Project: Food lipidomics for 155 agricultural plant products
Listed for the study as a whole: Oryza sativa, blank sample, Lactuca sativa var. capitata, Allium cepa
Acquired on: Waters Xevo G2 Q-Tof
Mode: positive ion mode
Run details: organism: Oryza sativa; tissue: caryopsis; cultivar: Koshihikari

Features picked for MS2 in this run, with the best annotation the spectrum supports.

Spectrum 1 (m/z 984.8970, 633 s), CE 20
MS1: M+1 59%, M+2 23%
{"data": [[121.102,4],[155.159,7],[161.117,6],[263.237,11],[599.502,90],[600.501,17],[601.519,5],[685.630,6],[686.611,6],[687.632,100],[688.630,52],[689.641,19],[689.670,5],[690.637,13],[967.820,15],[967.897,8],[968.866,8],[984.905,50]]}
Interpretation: triacylglycerol; TG 60:4; C63H114O6; [M+NH4]+. Only the total of carbons and double bonds is known.
Assigned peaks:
  m/z 121.102 C9H13+
  m/z 161.117 C8H17O3+
  m/z 263.237 C18H31O+
  m/z 599.502 C39H67O4+
  m/z 600.501 C38H66NO4+
  m/z 601.519 C39H69O4+
  m/z 685.630 C42H85O6+
  m/z 686.611 C44H80NO4+
  m/z 687.632 C45H83O4+
  m/z 689.641 C45H85O4+
  m/z 968.866 C62H114NO6+
  m/z 984.905 C63H118NO6+ (precursor)

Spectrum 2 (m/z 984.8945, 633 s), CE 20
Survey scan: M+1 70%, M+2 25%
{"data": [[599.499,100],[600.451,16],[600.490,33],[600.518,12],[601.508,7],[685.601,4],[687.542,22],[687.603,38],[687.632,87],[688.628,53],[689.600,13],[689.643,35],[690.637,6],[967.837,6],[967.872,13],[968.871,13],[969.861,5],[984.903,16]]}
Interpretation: Ion formula C63H118NO6+; adduct and structure open.
Assigned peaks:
  m/z 599.499 C39H67O4+
  m/z 600.518 C35H70NO6+
  m/z 687.632 C45H83O4+
  m/z 688.628 C44H82NO4+
  m/z 689.643 C45H85O4+
  m/z 690.637 C44H84NO4+
  m/z 967.872 C63H115O6+
  m/z 968.871 C62H114NO6+
  m/z 984.903 C63H118NO6+ (precursor)

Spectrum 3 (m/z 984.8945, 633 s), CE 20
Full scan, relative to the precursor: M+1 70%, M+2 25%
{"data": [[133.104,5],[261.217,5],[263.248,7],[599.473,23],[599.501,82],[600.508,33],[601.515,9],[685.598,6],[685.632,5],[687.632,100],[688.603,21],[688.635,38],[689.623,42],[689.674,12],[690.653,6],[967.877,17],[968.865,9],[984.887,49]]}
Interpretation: Level 3: TG 60:4 | C63H114O6 | [M+NH4]+. Only the total of carbons and double bonds is known.
Assigned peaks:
  m/z 599.501 C39H67O4+
  m/z 601.515 C39H69O4+
  m/z 685.632 C42H85O6+
  m/z 687.632 C45H83O4+
  m/z 968.865 C62H114NO6+
  m/z 984.887 C63H118NO6+ (precursor)

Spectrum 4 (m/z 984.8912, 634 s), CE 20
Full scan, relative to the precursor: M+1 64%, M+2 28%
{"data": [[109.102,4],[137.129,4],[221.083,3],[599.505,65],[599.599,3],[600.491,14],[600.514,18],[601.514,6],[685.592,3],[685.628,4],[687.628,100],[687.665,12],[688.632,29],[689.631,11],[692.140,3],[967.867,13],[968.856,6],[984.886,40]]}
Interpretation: Lipid: TG 60:4 (C63H114O6, [M+NH4]+).
Assigned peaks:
  m/z 599.505 C39H67O4+
  m/z 601.514 C39H69O4+
  m/z 687.628 C45H83O4+
  m/z 687.665 C46H87O3+
  m/z 967.867 C63H115O6+
  m/z 968.856 C62H114NO6+
  m/z 984.886 C63H118NO6+ (precursor)

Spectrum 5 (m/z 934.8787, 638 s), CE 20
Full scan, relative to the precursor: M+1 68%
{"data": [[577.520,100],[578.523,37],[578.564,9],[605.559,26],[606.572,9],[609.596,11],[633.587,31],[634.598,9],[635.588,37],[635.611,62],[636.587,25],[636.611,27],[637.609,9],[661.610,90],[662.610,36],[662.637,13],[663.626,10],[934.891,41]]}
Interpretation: Ion formula C59H116NO6+; adduct and structure open. Likely class: Glycerolipids.
Assigned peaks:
  m/z 577.520 C37H69O4+
  m/z 637.609 C41H81O4+
  m/z 661.610 C43H81O4+
  m/z 662.610 C42H80NO4+
  m/z 663.626 C43H83O4+

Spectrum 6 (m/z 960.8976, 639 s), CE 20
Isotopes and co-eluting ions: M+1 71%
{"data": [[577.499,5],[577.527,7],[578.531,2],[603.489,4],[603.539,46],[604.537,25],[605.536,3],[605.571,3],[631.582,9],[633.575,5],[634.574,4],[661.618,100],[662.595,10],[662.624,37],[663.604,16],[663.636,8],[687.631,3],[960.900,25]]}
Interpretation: Level 3: TG 58:2 | C61H114O6 | [M+NH4]+. Only the total of carbons and double bonds is known.
Assigned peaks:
  m/z 603.539 C39H71O4+
  m/z 631.582 C38H79O6+
  m/z 661.618 C43H81O4+
  m/z 960.900 C61H118NO6+ (precursor)

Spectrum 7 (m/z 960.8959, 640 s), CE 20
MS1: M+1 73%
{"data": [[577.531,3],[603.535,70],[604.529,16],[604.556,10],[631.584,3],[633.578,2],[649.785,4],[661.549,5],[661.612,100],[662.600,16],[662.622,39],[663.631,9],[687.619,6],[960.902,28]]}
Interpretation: Lipid: TG 58:2 (C61H114O6, [M+NH4]+). Only the total of carbons and double bonds is known.
Assigned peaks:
  m/z 603.535 C39H71O4+
  m/z 604.529 C38H70NO4+
  m/z 604.556 C35H74NO6+
  m/z 661.612 C43H81O4+
  m/z 663.631 C43H83O4+
  m/z 960.902 C61H118NO6+ (precursor)

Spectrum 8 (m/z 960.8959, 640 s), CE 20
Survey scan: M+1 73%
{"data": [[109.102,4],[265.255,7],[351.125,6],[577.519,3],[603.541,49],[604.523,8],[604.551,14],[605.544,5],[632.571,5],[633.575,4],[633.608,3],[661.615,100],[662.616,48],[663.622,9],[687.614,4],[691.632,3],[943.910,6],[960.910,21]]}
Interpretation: Ion formula C61H118NO6+; adduct and structure open. Likely class: Glycerolipids.
Assigned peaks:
  m/z 604.551 C35H74NO6+
  m/z 661.615 C43H81O4+

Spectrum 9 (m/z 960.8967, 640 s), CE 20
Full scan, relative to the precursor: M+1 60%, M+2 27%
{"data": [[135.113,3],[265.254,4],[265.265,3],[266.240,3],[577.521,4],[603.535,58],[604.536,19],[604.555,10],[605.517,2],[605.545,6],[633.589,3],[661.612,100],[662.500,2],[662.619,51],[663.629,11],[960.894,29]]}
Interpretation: Lipid: TG 58:2 (C61H114O6, [M+NH4]+). Only the total of carbons and double bonds is known.
Assigned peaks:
  m/z 265.254 C18H33O+
  m/z 577.521 C37H69O4+
  m/z 603.535 C39H71O4+
  m/z 604.555 C35H74NO6+
  m/z 661.612 C43H81O4+
  m/z 663.629 C43H83O4+
  m/z 960.894 C61H118NO6+ (precursor)

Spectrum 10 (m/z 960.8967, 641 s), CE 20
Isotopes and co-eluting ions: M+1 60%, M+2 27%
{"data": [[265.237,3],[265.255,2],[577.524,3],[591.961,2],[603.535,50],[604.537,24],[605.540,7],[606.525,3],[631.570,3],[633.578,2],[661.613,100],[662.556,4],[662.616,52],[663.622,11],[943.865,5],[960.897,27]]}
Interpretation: triacylglycerol; TG 58:2; C61H114O6; [M+NH4]+.
Assigned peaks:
  m/z 603.535 C39H71O4+
  m/z 661.613 C43H81O4+
  m/z 943.865 C61H115O6+
  m/z 960.897 C61H118NO6+ (precursor)

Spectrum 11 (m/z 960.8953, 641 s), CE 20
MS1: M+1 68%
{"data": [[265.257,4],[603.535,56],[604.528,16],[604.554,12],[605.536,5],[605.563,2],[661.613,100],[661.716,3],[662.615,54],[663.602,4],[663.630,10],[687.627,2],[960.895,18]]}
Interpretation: Level 3: TG 58:2 | C61H114O6 | [M+NH4]+. Only the total of carbons and double bonds is known.
Assigned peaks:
  m/z 603.535 C39H71O4+
  m/z 604.528 C38H70NO4+
  m/z 604.554 C35H74NO6+
  m/z 661.613 C43H81O4+
  m/z 663.630 C43H83O4+
  m/z 960.895 C61H118NO6+ (precursor)

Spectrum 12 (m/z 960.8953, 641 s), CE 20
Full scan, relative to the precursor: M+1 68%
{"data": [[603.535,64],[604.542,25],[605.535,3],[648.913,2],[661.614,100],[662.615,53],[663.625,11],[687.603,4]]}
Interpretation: triacylglycerol; TG 58:2; C61H114O6; [M+NH4]+.
Assigned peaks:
  m/z 603.535 C39H71O4+
  m/z 661.614 C43H81O4+
  m/z 663.625 C43H83O4+

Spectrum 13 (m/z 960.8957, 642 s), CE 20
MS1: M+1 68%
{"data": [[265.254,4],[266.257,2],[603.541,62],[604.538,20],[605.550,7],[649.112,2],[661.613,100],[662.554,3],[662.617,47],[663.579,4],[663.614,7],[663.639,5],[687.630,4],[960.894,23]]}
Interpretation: Ion formula C61H118NO6+; adduct and structure open. Likely class: Glycerolipids.
Assigned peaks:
  m/z 265.254 C18H33O+
  m/z 605.550 C39H73O4+
  m/z 661.613 C43H81O4+
  m/z 960.894 C61H118NO6+ (precursor)

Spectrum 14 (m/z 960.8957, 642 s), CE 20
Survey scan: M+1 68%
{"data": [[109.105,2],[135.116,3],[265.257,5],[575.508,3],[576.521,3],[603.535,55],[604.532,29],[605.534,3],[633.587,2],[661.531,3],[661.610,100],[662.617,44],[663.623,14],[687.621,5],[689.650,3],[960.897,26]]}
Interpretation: Ion formula C61H118NO6+; adduct and structure open. Likely class: Glycerolipids.
Assigned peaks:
  m/z 603.535 C39H71O4+
  m/z 604.532 C38H70NO4+
  m/z 661.610 C43H81O4+
  m/z 960.897 C61H118NO6+ (precursor)

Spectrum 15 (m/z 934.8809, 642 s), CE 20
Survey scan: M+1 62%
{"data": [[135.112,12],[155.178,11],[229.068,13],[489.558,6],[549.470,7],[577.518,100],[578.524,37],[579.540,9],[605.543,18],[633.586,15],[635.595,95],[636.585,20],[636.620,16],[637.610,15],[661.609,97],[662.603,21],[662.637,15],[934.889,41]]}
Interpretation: Ion formula C59H116NO6+; adduct and structure open. Likely class: Glycerolipids.
Assigned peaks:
  m/z 155.178 C11H23+
  m/z 577.518 C37H69O4+
  m/z 633.586 C41H77O4+
  m/z 635.595 C41H79O4+
  m/z 637.610 C41H81O4+
  m/z 661.609 C43H81O4+
  m/z 662.603 C42H80NO4+
  m/z 934.889 C59H116NO6+ (precursor)

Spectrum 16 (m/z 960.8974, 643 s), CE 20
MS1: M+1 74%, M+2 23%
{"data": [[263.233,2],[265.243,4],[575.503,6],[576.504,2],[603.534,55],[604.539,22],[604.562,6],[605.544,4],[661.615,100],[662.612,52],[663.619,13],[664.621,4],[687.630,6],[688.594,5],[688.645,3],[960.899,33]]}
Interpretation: Ion formula C61H118NO6+; adduct and structure open. Likely class: Glycerolipids.
Assigned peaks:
  m/z 575.503 C37H67O4+
  m/z 603.534 C39H71O4+
  m/z 604.562 C39H74NO3+
  m/z 661.615 C43H81O4+
  m/z 662.612 C42H80NO4+
  m/z 687.630 C45H83O4+
  m/z 960.899 C61H118NO6+ (precursor)

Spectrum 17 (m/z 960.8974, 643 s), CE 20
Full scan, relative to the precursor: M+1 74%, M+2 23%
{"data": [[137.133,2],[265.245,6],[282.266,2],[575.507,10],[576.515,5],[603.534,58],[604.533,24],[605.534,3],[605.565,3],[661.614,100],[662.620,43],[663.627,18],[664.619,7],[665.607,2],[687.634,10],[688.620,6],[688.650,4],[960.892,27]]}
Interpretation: Ion formula C61H118NO6+; adduct and structure open. Likely class: Glycerolipids.
Assigned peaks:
  m/z 575.507 C37H67O4+
  m/z 576.515 C33H70NO6+
  m/z 603.534 C39H71O4+
  m/z 604.533 C38H70NO4+
  m/z 661.614 C43H81O4+
  m/z 663.627 C43H83O4+
  m/z 664.619 C42H82NO4+
  m/z 687.634 C45H83O4+
  m/z 688.620 C44H82NO4+
  m/z 960.892 C61H118NO6+ (precursor)

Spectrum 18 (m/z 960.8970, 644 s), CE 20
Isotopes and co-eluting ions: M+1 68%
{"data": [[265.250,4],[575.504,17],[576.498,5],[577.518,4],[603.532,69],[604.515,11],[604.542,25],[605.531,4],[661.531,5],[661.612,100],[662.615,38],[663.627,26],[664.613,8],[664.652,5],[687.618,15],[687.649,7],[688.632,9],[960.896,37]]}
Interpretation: [M+NH4]+ of TG 58:2, C61H114O6 (rule-based lipid annotation). Sum composition; the individual chains are not resolved.
Assigned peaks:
  m/z 575.504 C37H67O4+
  m/z 576.498 C36H66NO4+
  m/z 603.532 C39H71O4+
  m/z 661.612 C43H81O4+
  m/z 663.627 C43H83O4+
  m/z 687.649 C42H87O6+
  m/z 960.896 C61H118NO6+ (precursor)

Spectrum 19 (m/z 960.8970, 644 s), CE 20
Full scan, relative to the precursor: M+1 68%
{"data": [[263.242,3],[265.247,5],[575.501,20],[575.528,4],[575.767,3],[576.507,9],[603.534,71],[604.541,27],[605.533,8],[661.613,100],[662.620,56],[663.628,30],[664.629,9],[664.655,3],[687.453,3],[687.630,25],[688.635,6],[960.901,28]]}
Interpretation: triacylglycerol; TG 58:2; C61H114O6; [M+NH4]+. Only the total of carbons and double bonds is known.
Assigned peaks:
  m/z 575.501 C37H67O4+
  m/z 603.534 C39H71O4+
  m/z 661.613 C43H81O4+
  m/z 663.628 C43H83O4+
  m/z 687.630 C45H83O4+
  m/z 960.901 C61H118NO6+ (precursor)

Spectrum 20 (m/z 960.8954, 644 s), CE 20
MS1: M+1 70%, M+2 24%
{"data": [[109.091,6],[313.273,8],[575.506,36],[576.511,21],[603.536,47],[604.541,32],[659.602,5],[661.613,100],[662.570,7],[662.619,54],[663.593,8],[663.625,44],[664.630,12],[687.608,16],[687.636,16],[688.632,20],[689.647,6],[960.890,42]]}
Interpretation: [M+NH4]+ of TG 58:2, C61H114O6 (rule-based lipid annotation). Sum composition; the individual chains are not resolved.
Assigned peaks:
  m/z 313.273 C19H37O3+
  m/z 575.506 C37H67O4+
  m/z 603.536 C39H71O4+
  m/z 659.602 C43H79O4+
  m/z 661.613 C43H81O4+
  m/z 662.570 C41H76NO5+
  m/z 663.593 C42H79O5+
  m/z 663.625 C43H83O4+
  m/z 689.647 C45H85O4+
  m/z 960.890 C61H118NO6+ (precursor)

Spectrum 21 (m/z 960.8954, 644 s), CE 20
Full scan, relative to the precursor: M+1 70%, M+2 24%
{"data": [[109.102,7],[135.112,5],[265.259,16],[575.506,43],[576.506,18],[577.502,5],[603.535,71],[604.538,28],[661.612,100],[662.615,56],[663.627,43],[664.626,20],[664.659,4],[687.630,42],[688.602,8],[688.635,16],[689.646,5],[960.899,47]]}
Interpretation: Level 3: TG 58:2 | C61H114O6 | [M+NH4]+.
Assigned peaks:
  m/z 109.102 C8H13+
  m/z 575.506 C37H67O4+
  m/z 603.535 C39H71O4+
  m/z 661.612 C43H81O4+
  m/z 663.627 C43H83O4+
  m/z 664.626 C42H82NO4+
  m/z 664.659 C43H86NO3+
  m/z 687.630 C45H83O4+
  m/z 689.646 C45H85O4+
  m/z 960.899 C61H118NO6+ (precursor)

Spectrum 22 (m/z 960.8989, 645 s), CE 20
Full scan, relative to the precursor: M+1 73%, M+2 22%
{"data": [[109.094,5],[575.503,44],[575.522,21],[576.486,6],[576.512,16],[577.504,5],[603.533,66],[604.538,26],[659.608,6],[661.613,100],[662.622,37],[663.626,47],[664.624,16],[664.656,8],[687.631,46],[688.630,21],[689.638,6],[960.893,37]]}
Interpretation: Tentative composition C61H118NO6+.
Assigned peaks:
  m/z 575.503 C37H67O4+
  m/z 575.522 C34H71O6+
  m/z 603.533 C39H71O4+
  m/z 661.613 C43H81O4+
  m/z 663.626 C43H83O4+
  m/z 664.624 C42H82NO4+
  m/z 664.656 C43H86NO3+
  m/z 687.631 C45H83O4+
  m/z 960.893 C61H118NO6+ (precursor)

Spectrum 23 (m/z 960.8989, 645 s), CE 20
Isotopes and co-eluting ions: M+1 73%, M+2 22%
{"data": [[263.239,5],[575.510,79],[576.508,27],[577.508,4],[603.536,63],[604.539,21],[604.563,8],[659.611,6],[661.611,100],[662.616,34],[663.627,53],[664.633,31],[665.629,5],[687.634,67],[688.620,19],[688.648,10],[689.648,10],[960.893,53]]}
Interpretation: Ion formula C61H118NO6+; adduct and structure open.
Assigned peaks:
  m/z 263.239 C18H31O+
  m/z 603.536 C39H71O4+
  m/z 604.563 C39H74NO3+
  m/z 661.611 C43H81O4+
  m/z 663.627 C43H83O4+
  m/z 687.634 C45H83O4+
  m/z 688.620 C44H82NO4+
  m/z 688.648 C41H86NO6+
  m/z 689.648 C45H85O4+
  m/z 960.893 C61H118NO6+ (precursor)

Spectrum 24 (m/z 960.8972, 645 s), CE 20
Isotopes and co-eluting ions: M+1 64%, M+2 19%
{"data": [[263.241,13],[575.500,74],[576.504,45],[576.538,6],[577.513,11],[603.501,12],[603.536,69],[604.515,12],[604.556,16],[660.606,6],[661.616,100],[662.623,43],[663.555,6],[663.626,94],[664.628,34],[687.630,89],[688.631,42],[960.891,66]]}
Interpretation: Ion formula C61H118NO6+; adduct and structure open. Likely class: Glycerolipids.
Assigned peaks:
  m/z 575.500 C37H67O4+
  m/z 576.504 C36H66NO4+
  m/z 576.538 C37H70NO3+
  m/z 603.536 C39H71O4+
  m/z 661.616 C43H81O4+
  m/z 663.555 C41H75O6+
  m/z 663.626 C43H83O4+
  m/z 687.630 C45H83O4+
  m/z 960.891 C61H118NO6+ (precursor)

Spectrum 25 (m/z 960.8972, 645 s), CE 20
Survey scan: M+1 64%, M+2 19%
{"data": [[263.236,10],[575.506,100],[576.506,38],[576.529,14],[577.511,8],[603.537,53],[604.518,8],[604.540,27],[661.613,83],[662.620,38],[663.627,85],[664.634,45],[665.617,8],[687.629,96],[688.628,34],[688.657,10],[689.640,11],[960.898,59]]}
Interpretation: Ion formula C61H118NO6+; adduct and structure open. Likely class: Glycerolipids.
Assigned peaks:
  m/z 263.236 C18H31O+
  m/z 575.506 C37H67O4+
  m/z 603.537 C39H71O4+
  m/z 661.613 C43H81O4+
  m/z 663.627 C43H83O4+
  m/z 687.629 C45H83O4+
  m/z 688.628 C44H82NO4+
  m/z 688.657 C45H86NO3+
  m/z 689.640 C45H85O4+
  m/z 960.898 C61H118NO6+ (precursor)

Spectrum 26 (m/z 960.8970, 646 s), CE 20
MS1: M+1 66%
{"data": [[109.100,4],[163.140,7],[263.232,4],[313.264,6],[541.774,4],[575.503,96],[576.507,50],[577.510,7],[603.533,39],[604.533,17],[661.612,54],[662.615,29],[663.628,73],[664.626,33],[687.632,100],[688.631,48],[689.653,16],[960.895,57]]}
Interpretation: Ion formula C61H118NO6+; adduct and structure open. Likely class: Glycerolipids.
Assigned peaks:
  m/z 109.100 C8H13+
  m/z 575.503 C37H67O4+
  m/z 603.533 C39H71O4+
  m/z 604.533 C38H70NO4+
  m/z 661.612 C43H81O4+
  m/z 663.628 C43H83O4+
  m/z 664.626 C42H82NO4+
  m/z 687.632 C45H83O4+
  m/z 960.895 C61H118NO6+ (precursor)

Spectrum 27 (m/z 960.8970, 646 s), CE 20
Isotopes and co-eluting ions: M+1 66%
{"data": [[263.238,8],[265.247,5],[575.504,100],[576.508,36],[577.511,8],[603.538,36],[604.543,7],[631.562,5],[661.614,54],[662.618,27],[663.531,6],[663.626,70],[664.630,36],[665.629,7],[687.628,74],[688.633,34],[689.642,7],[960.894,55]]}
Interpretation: Lipid: TG 58:2 (C61H114O6, [M+NH4]+). Sum composition; the individual chains are not resolved.
Assigned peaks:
  m/z 263.238 C18H31O+
  m/z 575.504 C37H67O4+
  m/z 603.538 C39H71O4+
  m/z 631.562 C41H75O4+
  m/z 661.614 C43H81O4+
  m/z 663.626 C43H83O4+
  m/z 687.628 C45H83O4+
  m/z 689.642 C45H85O4+
  m/z 960.894 C61H118NO6+ (precursor)

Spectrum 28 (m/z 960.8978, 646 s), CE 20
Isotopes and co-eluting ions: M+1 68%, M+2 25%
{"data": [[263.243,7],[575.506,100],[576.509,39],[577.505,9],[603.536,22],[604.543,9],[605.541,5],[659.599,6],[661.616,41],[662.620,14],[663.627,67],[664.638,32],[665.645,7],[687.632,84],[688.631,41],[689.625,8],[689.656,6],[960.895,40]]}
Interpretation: Lipid: TG 58:2 (C61H114O6, [M+NH4]+).
Assigned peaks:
  m/z 575.506 C37H67O4+
  m/z 603.536 C39H71O4+
  m/z 659.599 C43H79O4+
  m/z 661.616 C43H81O4+
  m/z 663.627 C43H83O4+
  m/z 665.645 C43H85O4+
  m/z 687.632 C45H83O4+
  m/z 960.895 C61H118NO6+ (precursor)

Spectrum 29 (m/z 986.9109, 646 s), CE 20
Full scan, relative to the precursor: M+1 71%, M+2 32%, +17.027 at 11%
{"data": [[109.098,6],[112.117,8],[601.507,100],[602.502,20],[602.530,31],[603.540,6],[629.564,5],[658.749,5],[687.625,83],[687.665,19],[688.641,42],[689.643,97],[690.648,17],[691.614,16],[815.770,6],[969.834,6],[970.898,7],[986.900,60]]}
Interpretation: Ion formula C63H120NO6+; adduct and structure open.
Assigned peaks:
  m/z 602.530 C35H72NO6+
  m/z 687.625 C45H83O4+
  m/z 687.665 C46H87O3+
  m/z 688.641 C41H86NO6+
  m/z 689.643 C45H85O4+
  m/z 986.900 C63H120NO6+ (precursor)
